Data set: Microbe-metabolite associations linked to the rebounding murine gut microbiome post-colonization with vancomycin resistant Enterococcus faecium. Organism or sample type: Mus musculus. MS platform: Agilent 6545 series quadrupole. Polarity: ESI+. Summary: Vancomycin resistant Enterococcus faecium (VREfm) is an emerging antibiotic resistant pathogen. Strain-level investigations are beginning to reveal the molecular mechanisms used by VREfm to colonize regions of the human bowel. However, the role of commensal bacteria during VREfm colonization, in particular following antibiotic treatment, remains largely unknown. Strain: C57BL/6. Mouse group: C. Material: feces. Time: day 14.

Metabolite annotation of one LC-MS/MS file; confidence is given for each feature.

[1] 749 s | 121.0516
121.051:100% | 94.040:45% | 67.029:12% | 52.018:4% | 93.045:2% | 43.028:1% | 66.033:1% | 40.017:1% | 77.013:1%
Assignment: [M+H]+ of Purine (C5H4N4); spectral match. c1ncc2nc[nH]c2n1.
Fragment ions: m/z 121.051 C5H5N4+ (precursor); m/z 94.040 C4H4N3+ (HCN lost); m/z 77.013 C4HN2+ (CH4N2 lost); m/z 67.029 C3H3N2+ (C2H2N2 lost); m/z 52.018 C3H2N+ (C2H3N3 lost)

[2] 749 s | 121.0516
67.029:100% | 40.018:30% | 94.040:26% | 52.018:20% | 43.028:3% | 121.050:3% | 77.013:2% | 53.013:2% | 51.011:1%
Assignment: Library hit: Purine; C5H4N4; [M+H]+; c1ncc2nc[nH]c2n1.
Fragment ions: m/z 121.050 C5H5N4+ (precursor); m/z 94.040 C4H4N3+ (HCN lost); m/z 67.029 C3H3N2+ (C2H2N2 lost); m/z 52.018 C3H2N+ (C2H3N3 lost); m/z 40.018 C2H2N+ (C3H3N3 lost)

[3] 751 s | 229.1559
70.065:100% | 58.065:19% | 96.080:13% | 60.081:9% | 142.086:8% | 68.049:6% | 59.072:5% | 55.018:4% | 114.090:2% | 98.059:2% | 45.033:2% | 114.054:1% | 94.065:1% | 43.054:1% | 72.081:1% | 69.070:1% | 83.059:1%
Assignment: The ion is C11H21N2O3+.
Possible structures for C11H20N2O3 [M]+ (probability): Tmap, CC(C(=O)N1CCCC1C(=O)[O-])[N+](C)(C)C 0.30; something else 0.70
Fragment ions: m/z 142.086 C7H12NO2+ (C4H9NO lost); m/z 96.080 C6H10N+; m/z 70.065 C4H8N+; m/z 68.049 C4H6N+; m/z 60.081 C3H10N+; m/z 58.065 C3H8N+; m/z 55.018 C3H3O+

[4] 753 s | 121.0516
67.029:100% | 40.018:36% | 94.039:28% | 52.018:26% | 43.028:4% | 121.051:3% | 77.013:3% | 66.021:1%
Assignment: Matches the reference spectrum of Purine. Formula C5H4N4, ion [M+H]+, structure c1ncc2nc[nH]c2n1.
Fragment ions: m/z 121.051 C5H5N4+ (precursor); m/z 94.039 C4H4N3+ (HCN lost); m/z 67.029 C3H3N2+ (C2H2N2 lost); m/z 52.018 C3H2N+ (C2H3N3 lost); m/z 40.018 C2H2N+ (C3H3N3 lost)

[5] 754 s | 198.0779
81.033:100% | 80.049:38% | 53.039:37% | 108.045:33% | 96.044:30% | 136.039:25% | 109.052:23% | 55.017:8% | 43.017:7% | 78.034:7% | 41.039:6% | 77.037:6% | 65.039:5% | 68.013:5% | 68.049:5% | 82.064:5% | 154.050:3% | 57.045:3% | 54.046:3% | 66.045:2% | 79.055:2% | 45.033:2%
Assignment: The ion is C9H12NO4+.
Possible structures for C9H11NO4 [M+H]+ (probability): alapyridaine, CC(C(=O)[O-])[n+]1cc(O)ccc1CO 0.13; CC(O)C(C(=O)O)n1ccc(=O)cc1 (in silico) 0.04; something else 0.83
Fragment ions: m/z 136.039 C7H6NO2+ (C2H6O2 lost); m/z 109.052 C6H7NO+•; m/z 108.045 C6H6NO+ (C3H6O3 lost); m/z 96.044 C5H6NO+; m/z 81.033 C5H5O+; m/z 80.049 C5H6N+; m/z 78.034 C5H4N+; m/z 68.049 C4H6N+; m/z 68.013 C3H2NO+; m/z 65.039 C5H5+; m/z 55.017 C3H3O+; m/z 53.039 C4H5+; m/z 43.017 C2H3O+; m/z 41.039 C3H5+

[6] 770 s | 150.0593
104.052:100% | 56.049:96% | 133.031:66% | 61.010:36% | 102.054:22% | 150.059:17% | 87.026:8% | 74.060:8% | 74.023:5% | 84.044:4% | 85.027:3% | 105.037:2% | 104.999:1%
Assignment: Putatively Methionine (C5H11NO2S, [M+H]+): CSCCC(N)C(=O)O.
Fragment ions: m/z 150.059 C5H12NO2S+ (precursor); m/z 133.031 C5H9O2S+ (NH3 lost); m/z 105.037 C4H9OS+ (CH3NO lost); m/z 104.052 C4H10NS+ (CH2O2 lost); m/z 102.054 C4H8NO2+ (CH4S lost); m/z 87.026 C4H7S+ (CH5NO2 lost); m/z 85.027 C4H5O2+ (CH7NS lost); m/z 84.044 C4H6NO+ (CH6OS lost); m/z 74.060 C3H8NO+ (C2H4OS lost); m/z 74.023 C2H4NO2+ (C3H8S lost); m/z 61.010 C2H5S+ (C3H7NO2 lost); m/z 56.049 C3H6N+ (C2H6O2S lost)

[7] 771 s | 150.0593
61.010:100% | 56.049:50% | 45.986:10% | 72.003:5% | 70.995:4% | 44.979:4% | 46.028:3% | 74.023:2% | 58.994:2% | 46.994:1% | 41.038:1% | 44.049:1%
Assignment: Methionine, C5H11NO2S, [M+H]+, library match (level 2). SMILES CSCCC(N)C(=O)O.
Fragment ions: m/z 61.010 C2H5S+ (C3H7NO2 lost); m/z 58.994 C2H3S+ (C3H9NO2 lost); m/z 56.049 C3H6N+ (C2H6O2S lost); m/z 46.028 CH4NO+; m/z 44.979 CHS+; m/z 44.049 C2H6N+; m/z 41.038 C3H5+

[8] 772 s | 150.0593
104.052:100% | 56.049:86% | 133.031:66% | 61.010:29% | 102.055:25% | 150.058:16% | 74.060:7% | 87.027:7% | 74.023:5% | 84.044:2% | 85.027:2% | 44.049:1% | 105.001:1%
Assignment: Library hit: Methionine; C5H11NO2S; [M+H]+; CSCCC(N)C(=O)O.
Fragment ions: m/z 150.058 C5H12NO2S+ (precursor); m/z 133.031 C5H9O2S+ (NH3 lost); m/z 105.001 C3H5O2S+ (C2H7N lost); m/z 104.052 C4H10NS+ (CH2O2 lost); m/z 102.055 C4H8NO2+ (CH4S lost); m/z 87.027 C4H7S+ (CH5NO2 lost); m/z 85.027 C4H5O2+ (CH7NS lost); m/z 84.044 C4H6NO+ (CH6OS lost); m/z 74.060 C3H8NO+ (C2H4OS lost); m/z 74.023 C2H4NO2+ (C3H8S lost); m/z 61.010 C2H5S+ (C3H7NO2 lost); m/z 56.049 C3H6N+ (C2H6O2S lost)

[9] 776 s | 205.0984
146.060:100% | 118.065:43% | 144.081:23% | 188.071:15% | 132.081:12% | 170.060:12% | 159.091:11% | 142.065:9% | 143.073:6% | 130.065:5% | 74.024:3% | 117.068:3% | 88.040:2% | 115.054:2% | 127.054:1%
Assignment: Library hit: Tryptophan; C11H12N2O2; [M+H]+; NC(Cc1c[nH]c2ccccc12)C(=O)O.
Fragment ions: m/z 188.071 C11H10NO2+ (NH3 lost); m/z 170.060 C11H8NO+ (H2O + NH3 lost); m/z 159.091 C10H11N2+ tryptophan immonium; m/z 146.060 C9H8NO+ (C2H5NO lost); m/z 144.081 C10H10N+ (CH3NO2 lost); m/z 142.065 C10H8N+ (CH5NO2 lost); m/z 132.081 C9H10N+ (piece *Cc1c[nH]c2ccccc12); m/z 130.065 C9H8N+ indolylmethyl (quinolinium); m/z 118.065 C8H8N+ (piece *c1c[nH]c2ccccc12); m/z 115.054 C9H7+ (C2H6N2O2 lost); m/z 74.024 C2H4NO2+

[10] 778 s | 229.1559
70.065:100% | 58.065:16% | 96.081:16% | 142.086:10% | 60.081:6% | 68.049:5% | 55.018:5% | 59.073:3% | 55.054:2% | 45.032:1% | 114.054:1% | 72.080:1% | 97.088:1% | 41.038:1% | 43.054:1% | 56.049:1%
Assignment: The ion is C11H21N2O3+. Class: Carboxylic acids and derivatives.
Possible structures for C11H20N2O3 [M]+ (probability): Tmap, CC(C(=O)N1CCCC1C(=O)[O-])[N+](C)(C)C 0.30; something else 0.70
Fragment ions: m/z 142.086 C7H12NO2+ (C4H9NO lost); m/z 96.081 C6H10N+; m/z 70.065 C4H8N+; m/z 68.049 C4H6N+; m/z 60.081 C3H10N+; m/z 58.065 C3H8N+; m/z 55.018 C3H3O+

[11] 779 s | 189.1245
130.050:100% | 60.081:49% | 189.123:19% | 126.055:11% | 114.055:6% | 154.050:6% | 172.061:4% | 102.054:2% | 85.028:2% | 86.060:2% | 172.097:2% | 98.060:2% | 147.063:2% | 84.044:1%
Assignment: The ion is C8H17N2O3+.
Possible structures for C8H16N2O3 [M+H]+ (probability): DIBOA tetrahexose, C[N+](C)(C)C(CCC(N)=O)C(=O)[O-] 0.23; (3-carboxy-2-formamidopropyl)-trimethylazanium, C[N+](C)(C)CC(CC(=O)[O-])NC=O 0.04; something else 0.73
Fragment ions: m/z 189.123 C8H17N2O3+ (precursor); m/z 130.050 C5H8NO3+ (C3H9N lost); m/z 126.055 C6H8NO2+ (C2H9NO lost); m/z 114.055 C5H8NO2+ (C3H9NO lost); m/z 60.081 C3H10N+

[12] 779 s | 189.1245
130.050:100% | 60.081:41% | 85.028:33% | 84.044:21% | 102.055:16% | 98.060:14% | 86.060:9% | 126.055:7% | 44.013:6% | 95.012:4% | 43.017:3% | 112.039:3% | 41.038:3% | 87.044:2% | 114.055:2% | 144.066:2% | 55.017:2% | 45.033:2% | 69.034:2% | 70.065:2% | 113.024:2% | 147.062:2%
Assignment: The ion is C8H17N2O3+.
Possible structures (probability): DIBOA tetrahexose, C[N+](C)(C)C(CCC(N)=O)C(=O)[O-] as [M]+ 0.30; C[N+](C)(C)CC(CC(N)=O)C(=O)O as [M]+ (in silico) 0.04; something else 0.66
Fragment ions: m/z 130.050 C5H8NO3+ (C3H9N lost); m/z 126.055 C6H8NO2+ (C2H9NO lost); m/z 102.055 C4H8NO2+ (C4H9NO lost); m/z 98.060 C5H8NO+ (C3H9NO2 lost); m/z 86.060 C4H8NO+; m/z 85.028 C4H5O2+; m/z 84.044 C4H6NO+; m/z 60.081 C3H10N+; m/z 44.013 CH2NO+

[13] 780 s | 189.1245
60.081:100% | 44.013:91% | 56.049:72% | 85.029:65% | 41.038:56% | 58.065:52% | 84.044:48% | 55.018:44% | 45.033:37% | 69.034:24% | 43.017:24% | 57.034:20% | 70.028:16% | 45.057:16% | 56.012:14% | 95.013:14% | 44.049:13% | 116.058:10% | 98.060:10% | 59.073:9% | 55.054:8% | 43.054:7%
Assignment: The ion is C8H17N2O3+. Class: Carboxylic acids and derivatives.
Possible structures (probability): DIBOA tetrahexose, C[N+](C)(C)C(CCC(N)=O)C(=O)[O-] as [M]+ 0.09; C[N+](C)(C)CC(CC(N)=O)C(=O)O as [M]+ (in silico) 0.05; something else 0.86
Fragment ions: m/z 98.060 C5H8NO+ (C3H9NO2 lost); m/z 95.013 C5H3O2+ (C3H14N2O lost); m/z 85.029 C4H5O2+; m/z 84.044 C4H6NO+; m/z 70.028 C3H4NO+; m/z 69.034 C4H5O+; m/z 60.081 C3H10N+; m/z 58.065 C3H8N+; m/z 57.034 C3H5O+; m/z 56.049 C3H6N+; m/z 56.012 C2H2NO+; m/z 55.054 C4H7+; m/z 55.018 C3H3O+; m/z 45.033 C2H5O+; m/z 44.049 C2H6N+; m/z 44.013 CH2NO+; m/z 43.054 C3H7+; m/z 43.017 C2H3O+; m/z 41.038 C3H5+

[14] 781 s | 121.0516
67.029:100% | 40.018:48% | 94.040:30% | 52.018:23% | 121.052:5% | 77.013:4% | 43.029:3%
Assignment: C5H4N4, seen as [M+H]+. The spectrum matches Purine, c1ncc2nc[nH]c2n1 (MSI level 2).
Fragment ions: m/z 121.052 C5H5N4+ (precursor); m/z 94.040 C4H4N3+ (HCN lost); m/z 67.029 C3H3N2+ (C2H2N2 lost); m/z 52.018 C3H2N+ (C2H3N3 lost); m/z 40.018 C2H2N+ (C3H3N3 lost)

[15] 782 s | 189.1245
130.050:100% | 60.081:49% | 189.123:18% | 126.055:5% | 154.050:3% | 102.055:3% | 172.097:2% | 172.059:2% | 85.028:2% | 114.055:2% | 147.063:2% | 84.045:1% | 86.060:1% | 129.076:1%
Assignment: The ion is C8H17N2O3+.
Possible structures for C8H16N2O3 [M+H]+ (probability): DIBOA tetrahexose, C[N+](C)(C)C(CCC(N)=O)C(=O)[O-] 0.23; (3-carboxy-2-formamidopropyl)-trimethylazanium, C[N+](C)(C)CC(CC(=O)[O-])NC=O 0.04; something else 0.73
Fragment ions: m/z 189.123 C8H17N2O3+ (precursor); m/z 130.050 C5H8NO3+ (C3H9N lost); m/z 126.055 C6H8NO2+ (C2H9NO lost); m/z 60.081 C3H10N+

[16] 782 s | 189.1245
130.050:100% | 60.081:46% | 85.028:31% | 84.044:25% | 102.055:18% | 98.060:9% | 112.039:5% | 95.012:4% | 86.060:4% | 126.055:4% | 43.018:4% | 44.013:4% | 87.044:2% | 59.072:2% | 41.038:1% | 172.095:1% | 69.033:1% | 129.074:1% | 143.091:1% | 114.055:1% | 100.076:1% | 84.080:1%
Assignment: The ion is C8H17N2O3+.
Possible structures (probability): DIBOA tetrahexose, C[N+](C)(C)C(CCC(N)=O)C(=O)[O-] as [M]+ 0.30; C[N+](C)(C)CC(CC(N)=O)C(=O)O as [M]+ (in silico) 0.04; something else 0.66
Fragment ions: m/z 130.050 C5H8NO3+ (C3H9N lost); m/z 112.039 C5H6NO2+ (C3H11NO lost); m/z 102.055 C4H8NO2+ (C4H9NO lost); m/z 98.060 C5H8NO+ (C3H9NO2 lost); m/z 95.012 C5H3O2+ (C3H14N2O lost); m/z 85.028 C4H5O2+; m/z 84.044 C4H6NO+; m/z 60.081 C3H10N+

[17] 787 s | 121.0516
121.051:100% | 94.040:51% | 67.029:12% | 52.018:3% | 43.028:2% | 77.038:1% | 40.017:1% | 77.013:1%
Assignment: [M+H]+ of Purine (C5H4N4); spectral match. c1ncc2nc[nH]c2n1. (Organoheterocyclic compounds / Imidazopyrimidines).
Fragment ions: m/z 121.051 C5H5N4+ (precursor); m/z 94.040 C4H4N3+ (HCN lost); m/z 77.013 C4HN2+ (CH4N2 lost); m/z 67.029 C3H3N2+ (C2H2N2 lost); m/z 52.018 C3H2N+ (C2H3N3 lost)

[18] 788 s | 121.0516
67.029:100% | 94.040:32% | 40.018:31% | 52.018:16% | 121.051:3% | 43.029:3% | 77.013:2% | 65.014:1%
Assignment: [M+H]+, C5H4N4, c1ncc2nc[nH]c2n1, Purine [level 2].
Fragment ions: m/z 121.051 C5H5N4+ (precursor); m/z 94.040 C4H4N3+ (HCN lost); m/z 67.029 C3H3N2+ (C2H2N2 lost); m/z 52.018 C3H2N+ (C2H3N3 lost); m/z 40.018 C2H2N+ (C3H3N3 lost)

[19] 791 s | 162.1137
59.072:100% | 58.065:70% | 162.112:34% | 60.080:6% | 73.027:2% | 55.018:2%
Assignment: The ion is C7H16NO3+.
Fragment ions: m/z 162.112 C7H16NO3+ (precursor); m/z 60.080 C3H10N+; m/z 58.065 C3H8N+

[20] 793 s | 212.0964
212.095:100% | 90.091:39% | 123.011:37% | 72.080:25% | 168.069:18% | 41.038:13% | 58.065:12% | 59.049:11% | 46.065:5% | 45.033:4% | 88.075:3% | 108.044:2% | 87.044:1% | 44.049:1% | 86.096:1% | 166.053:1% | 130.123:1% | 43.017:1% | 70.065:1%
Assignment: The ion is C7H18NO4S+. Class: Organic sulfonic acids and derivatives.
Fragment ions: m/z 212.095 C7H18NO4S+ (precursor); m/z 168.069 C5H14NO3S+ (C2H4O lost); m/z 123.011 C3H7O3S+ (C4H11NO lost); m/z 108.044 C6H6NO+; m/z 90.091 C4H12NO+; m/z 88.075 C4H10NO+; m/z 72.080 C4H10N+; m/z 59.049 C3H7O+; m/z 58.065 C3H8N+; m/z 46.065 C2H8N+; m/z 45.033 C2H5O+; m/z 41.038 C3H5+

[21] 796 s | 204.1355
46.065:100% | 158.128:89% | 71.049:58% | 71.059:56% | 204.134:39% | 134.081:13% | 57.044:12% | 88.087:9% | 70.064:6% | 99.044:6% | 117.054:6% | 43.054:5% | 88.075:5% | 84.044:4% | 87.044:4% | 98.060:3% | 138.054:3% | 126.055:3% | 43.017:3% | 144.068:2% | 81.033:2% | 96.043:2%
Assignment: Likely formula C8H17N3O3 ([M+H]+, ion C8H18N3O3+).
Fragment ions: m/z 204.134 C8H18N3O3+ (precursor); m/z 158.128 C7H16N3O+ (CH2O2 lost); m/z 134.081 C5H12NO3+ (C3H6N2 lost); m/z 117.054 C5H9O3+ (C3H9N3 lost); m/z 99.044 C5H7O2+; m/z 88.087 C3H10N3+; m/z 88.075 C4H10NO+; m/z 84.044 C4H6NO+; m/z 71.049 C4H7O+; m/z 70.064 C4H8N+; m/z 57.044 C2H5N2+; m/z 46.065 C2H8N+; m/z 43.054 C3H7+

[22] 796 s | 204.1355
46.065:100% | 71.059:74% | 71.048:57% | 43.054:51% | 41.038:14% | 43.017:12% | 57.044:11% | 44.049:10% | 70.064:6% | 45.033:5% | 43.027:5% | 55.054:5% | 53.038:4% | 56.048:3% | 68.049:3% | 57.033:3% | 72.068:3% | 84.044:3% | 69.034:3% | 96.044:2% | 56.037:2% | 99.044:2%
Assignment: Likely formula C8H17N3O3 ([M+H]+, ion C8H18N3O3+). Class: Carboxylic acids and derivatives.
Fragment ions: m/z 71.048 C4H7O+; m/z 70.064 C4H8N+; m/z 57.044 C2H5N2+; m/z 55.054 C4H7+; m/z 46.065 C2H8N+; m/z 45.033 C2H5O+; m/z 44.049 C2H6N+; m/z 43.054 C3H7+; m/z 43.017 C2H3O+; m/z 41.038 C3H5+

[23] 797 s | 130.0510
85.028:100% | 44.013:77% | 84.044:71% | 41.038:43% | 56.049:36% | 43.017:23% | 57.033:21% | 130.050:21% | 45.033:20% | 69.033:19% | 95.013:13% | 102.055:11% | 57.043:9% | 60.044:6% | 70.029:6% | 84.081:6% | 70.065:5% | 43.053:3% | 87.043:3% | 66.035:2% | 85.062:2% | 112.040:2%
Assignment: The ion is C5H8NO3+.
Fragment ions: m/z 102.055 C4H8NO2+ (CO lost); m/z 95.013 C5H3O2+ (H2O + NH3 lost); m/z 85.028 C4H5O2+ (CH3NO lost); m/z 84.044 C4H6NO+ (CH2O2 lost); m/z 70.029 C3H4NO+ (C2H4O2 lost); m/z 69.033 C4H5O+ (CH3NO2 lost); m/z 60.044 C2H6NO+ (C3H2O2 lost); m/z 57.033 C3H5O+ (C2H3NO2 lost); m/z 56.049 C3H6N+ (C2H2O3 lost); m/z 45.033 C2H5O+ (C3H3NO2 lost); m/z 44.013 CH2NO+ (C4H6O2 lost); m/z 43.017 C2H3O+ (C3H5NO2 lost); m/z 41.038 C3H5+ (C2H3NO3 lost)

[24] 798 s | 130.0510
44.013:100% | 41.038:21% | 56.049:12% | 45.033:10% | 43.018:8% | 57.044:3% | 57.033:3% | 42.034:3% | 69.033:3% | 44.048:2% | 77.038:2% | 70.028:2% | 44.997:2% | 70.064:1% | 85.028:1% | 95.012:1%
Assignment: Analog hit: 4-acetamidobutanoate | CC(=O)NCCCC(=O)O | [M+H]+ | delta -16.0313 | -CH4. (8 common, 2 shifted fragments) Ion C5H8NO3+, neutral C5H7NO3. Treat the relationship as a lead only.
Fragment ions: m/z 70.028 C3H4NO+ (C2H4O2 lost); m/z 69.033 C4H5O+ (CH3NO2 lost); m/z 45.033 C2H5O+ (C3H3NO2 lost); m/z 44.997 CHO2+ (C4H7NO lost); m/z 44.013 CH2NO+ (C4H6O2 lost); m/z 43.018 C2H3O+ (C3H5NO2 lost); m/z 42.034 C2H4N+ (C3H4O3 lost); m/z 41.038 C3H5+ (C2H3NO3 lost)

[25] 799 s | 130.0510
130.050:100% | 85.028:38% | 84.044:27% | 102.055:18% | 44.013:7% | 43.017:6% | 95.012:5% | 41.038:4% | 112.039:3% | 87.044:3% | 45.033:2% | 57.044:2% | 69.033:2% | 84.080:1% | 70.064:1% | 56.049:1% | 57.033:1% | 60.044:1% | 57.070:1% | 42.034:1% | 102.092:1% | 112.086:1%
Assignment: The ion is C5H8NO3+.
Fragment ions: m/z 130.050 C5H8NO3+ (precursor); m/z 112.039 C5H6NO2+ (H2O lost); m/z 102.055 C4H8NO2+ (CO lost); m/z 95.012 C5H3O2+ (H2O + NH3 lost); m/z 87.044 C4H7O2+ (HNCO lost); m/z 85.028 C4H5O2+ (CH3NO lost); m/z 84.044 C4H6NO+ (CH2O2 lost); m/z 69.033 C4H5O+ (CH3NO2 lost); m/z 45.033 C2H5O+ (C3H3NO2 lost); m/z 44.013 CH2NO+ (C4H6O2 lost); m/z 43.017 C2H3O+ (C3H5NO2 lost); m/z 41.038 C3H5+ (C2H3NO3 lost)
